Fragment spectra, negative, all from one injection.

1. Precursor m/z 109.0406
67.0296 100 "C3H3N2- (C2H2O lost)";
92.0864 45;
82.0295 22 "C4H4NO- (HCN lost)";
109.0408 20 "precursor";
64.9980 19
Identity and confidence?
Likely formula C5H6N2O ([M-H]-, ion C5H5N2O-). Elutes at 556 s. Energy setting: 40.
Candidates for C5H6N2O [M-H]-, with the chance of each: N-[(Z)-2-cyanoethenyl]acetamide, CC(=O)NC=CC#N, p=0.43; N-(1-cyanoethenyl)acetamide, C=C(C#N)NC(C)=O, p=0.08; other, p=0.49

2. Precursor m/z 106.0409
106.0413 100 "precursor";
65.0140 20 "C3HN2- (C2H3N lost)";
92.0843 7;
65.9278 5
Identity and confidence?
Likely formula C5H5N3 ([M-H]-, ion C5H4N3-). Elutes at 565 s. Energy setting: 40.

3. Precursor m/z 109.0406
67.0296 100 "C3H3N2- (C2H2O lost)";
92.0840 62;
82.0295 60 "C4H4NO- (HCN lost)";
109.0407 49 "precursor";
55.0035 37
Annotation?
Likely formula C5H6N2O ([M-H]-, ion C5H5N2O-). Elutes at 567 s. Energy setting: 40.
Candidates for C5H6N2O [M-H]-, with the chance of each: N-[(Z)-2-cyanoethenyl]acetamide, CC(=O)NC=CC#N, p=0.43; N-(1-cyanoethenyl)acetamide, C=C(C#N)NC(C)=O, p=0.08; other, p=0.49

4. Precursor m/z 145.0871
99.0813 100 "C6H11O- (CH2O2 lost)";
145.0871 64 "precursor";
83.0502 8 "C5H7O- (C2H6O2 lost)";
59.0130 6 "C2H3O2- (C5H10O lost)";
101.0601 6 "C5H9O2- (C2H4O lost)";
106.9966 5;
106.8737 5;
89.1258 4
Which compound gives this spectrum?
The ion is C7H13O3-. Elutes at 569 s. Energy setting: 40.

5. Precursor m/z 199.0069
119.0503 100 "C8H7O- (SO3 lost)";
199.0077 11 "precursor";
79.9569 5
What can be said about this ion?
Likely formula C8H8O4S ([M-H]-, ion C8H7O4S-). Class: Organic sulfuric acids and derivatives. Elutes at 570 s. Energy setting: 40.
Candidates for C8H8O4S [M-H]-, with the chance of each: (3-ethenylphenyl)oxidanesulfonic acid, C=Cc1cccc(OS(=O)(=O)O)c1, p=0.19; 4-vinylphenol sulfate, C=Cc1ccc(OS(=O)(=O)O)cc1, p=0.09; 2-phenylethenyl hydrogen sulfate, O=S(=O)(O)OC=Cc1ccccc1, p=0.04; other, p=0.68

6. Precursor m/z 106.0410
106.0410 100 "precursor";
65.0139 14 "C3HN2- (C2H3N lost)";
92.0853 13;
64.0187 10 "C4H2N- (CH2N2 lost)"
Best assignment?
Likely formula C5H5N3 ([M-H]-, ion C5H4N3-). Elutes at 576 s. Energy setting: 40.
Candidates for C5H5N3 [M-H]-, with the chance of each: 2-(1-aminoethylidene)propanedinitrile, CC(N)=C(C#N)C#N, p=0.06; CC(CC#N)=NC#N (in silico), p=0.05; other, p=0.89

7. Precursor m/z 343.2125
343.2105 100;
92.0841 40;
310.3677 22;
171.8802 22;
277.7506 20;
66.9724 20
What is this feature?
Unassigned. Elutes at 580 s. Energy setting: 40.

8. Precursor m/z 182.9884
68.9952 100 "CF3-";
112.9856 77 "C2F3O2- (CHF3 lost)";
94.9168 23;
92.0858 6;
148.9993 3
What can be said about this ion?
The ion is C3HF6O2-. Elutes at 584 s. Energy setting: 40.

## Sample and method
Species: Canis lupus familiaris
MS platform: Thermo Q Exactive Orbitrap
This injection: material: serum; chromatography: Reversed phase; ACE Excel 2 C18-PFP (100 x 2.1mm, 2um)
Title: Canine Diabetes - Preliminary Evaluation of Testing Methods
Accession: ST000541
